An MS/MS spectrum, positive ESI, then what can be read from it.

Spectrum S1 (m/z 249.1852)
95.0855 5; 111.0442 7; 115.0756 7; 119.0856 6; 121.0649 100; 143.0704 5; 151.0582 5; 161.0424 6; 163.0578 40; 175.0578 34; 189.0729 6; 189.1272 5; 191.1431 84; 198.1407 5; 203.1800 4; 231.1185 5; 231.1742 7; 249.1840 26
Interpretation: Composition C16H25O2+; not identified further. (p = 1.00). RT 538 s.
Assigned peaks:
- 95.0855: C7H11+
- 111.0442: C6H7O2+
- 115.0756: C6H11O2+
- 119.0856: C9H11+
- 121.0649: C8H9O+
- 189.1272: C13H17O+ (C3H8O lost)
- 191.1431: C13H19O+ (C3H6O lost)
- 203.1800: C15H23+ (CH2O2 lost)
- 231.1742: C16H23O+ (H2O lost)
- 249.1840: C16H25O2+ precursor

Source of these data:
Source given for the study: environmental samples
MS platform: Q Exactive
Sample: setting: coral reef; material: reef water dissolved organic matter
Data set: Moorea2021 Diel PearlJam Recharge
